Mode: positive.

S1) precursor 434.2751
vs [> 60 %]: 169.086 [C9H13O3+]. s [25–60 %]: 434.280 [precursor] 74.096 97.065 [C6H9O+] 123.080 [C8H11O+] 109.065 [C7H9O+]. m [5–25 %]: 183.101 [C10H15O3+] 115.076 [C6H11O2+] 101.060 [C5H9O2+] 139.075 [C8H11O2+] 127.075 [C7H11O2+] 125.060 [C7H9O2+] 113.060 [C6H9O2+] 95.049 [C6H7O+] 227.128 [C12H19O4+] 185.081 [C9H13O4+] 155.107 [C9H15O2+] 111.081 [C7H11O+] 187.096 [C9H15O4+] 121.101 [C9H13+] 111.044 [C6H7O2+] 137.096 [C9H13O+] 95.086 [C7H11+] 139.111 [C9H15O+] 165.091 [C10H13O2+] 99.045 [C5H7O2+] 135.080 [C9H11O+] 153.090 [C9H13O2+].
Assignment: The ion is C21H40NO8+. Elutes at 228 s.

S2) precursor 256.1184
vs [> 60 %]: 203.070 [C12H11O3+ (loss of 2 H2O + NH3)] 239.091 [C12H15O5+ (loss of NH3)]. s [25–60 %]: 221.081 [C12H13O4+ (loss of H2O + NH3)] 256.118 [precursor] 111.044 [C6H7O2+] 151.075 [C9H11O2+] 193.086 [C11H13O3+ (loss of CH5NO2)]. m [5–25 %]: 127.075 [C7H11O2+] 109.065 [C7H9O+] 101.060 [C5H9O2+] 175.076 [C11H11O2+ (loss of CH7NO3)] 113.024 [C5H5O3+] 97.065 [C6H9O+] 89.060 [C4H9O2+]. w [≤ 5 %]: 98.068 95.086 [C7H11+] 150.063 239.129 239.149 133.086 81.070 96.089 123.080 124.084 137.096 99.044 102.063 193.122.
Assignment: C12H18NO5+; most likely C12H14O5 as [M+NH4]+. No structure assigned. Elutes at 277 s.

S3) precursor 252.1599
vs [> 60 %]: 252.161 [precursor] 193.086 [C11H13O3+ (loss of C3H9N)]. m [5–25 %]: 60.081 [C3H10N+] 131.049 [C9H7O+] 175.075 [C11H11O2+ (loss of C3H11NO)] 147.080 [C10H11O+] 58.065 [C3H8N+] 121.101 [C9H13+] 104.107 [C5H14NO+] 93.070 [C7H9+] 59.049 [C3H7O+] 163.076 [C10H11O2+ (loss of C4H11NO)] 107.086 [C8H11+]. w [≤ 5 %]: 149.097 [C10H13O+] 149.060 [C9H9O2+] 119.086 [C9H11+] 220.134 [C13H18NO2+ (loss of CH4O)] 234.149 224.093 105.070 111.044 196.061 98.985 136.062 192.103 216.139 183.926 171.102.
Assignment: C14H22NO3+; most likely C14H22NO3 as [M]+. No structure assigned. Elutes at 70 s.

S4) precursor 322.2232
vs [> 60 %]: 115.076 [C6H11O2+]. s [25–60 %]: 97.065 [C6H9O+] 130.159 195.138 [C12H19O2+]. m [5–25 %]: 280.987 322.226 [precursor] 185.117 127.075 [C7H11O2+] 223.133 [C13H19O3+ (loss of C2H13NO3)] 241.144 [C13H21O4+ (loss of C2H11NO2)] 101.060 [C5H9O2+] 169.086 [C9H13O3+] 177.127 [C12H17O+] 113.060 [C6H9O2+] 109.065 [C7H9O+] 287.114 213.148 [C12H21O3+] 123.081 [C8H11O+] 205.122 [C13H17O2+] 111.081 [C7H11O+] 167.107 [C10H15O2+] 187.097 129.055 [C6H9O3+] 137.096 [C9H13O+] 111.044 [C6H7O2+] 149.096 [C10H13O+] 139.112 [C9H15O+] 95.086 [C7H11+].
Assignment: The ion is C15H32NO6+. Elutes at 184 s.

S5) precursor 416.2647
vs [> 60 %]: 74.096. m [5–25 %]: 113.060 [C6H9O2+] 97.065 [C6H9O+] 130.159 99.044 [C5H7O2+] 123.080 [C8H11O+] 101.060 [C5H9O2+]. w [≤ 5 %]: 111.081 [C7H11O+] 111.044 153.055 95.086 139.075 109.065 169.086 137.096 115.076 381.192 109.101 179.107 125.060 121.102 95.049.
Assignment: The ion is C21H38NO7+. Elutes at 346 s.

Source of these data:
Source given for the study: Cyanobacteria
Mass spectrometer: Q Exactive
Study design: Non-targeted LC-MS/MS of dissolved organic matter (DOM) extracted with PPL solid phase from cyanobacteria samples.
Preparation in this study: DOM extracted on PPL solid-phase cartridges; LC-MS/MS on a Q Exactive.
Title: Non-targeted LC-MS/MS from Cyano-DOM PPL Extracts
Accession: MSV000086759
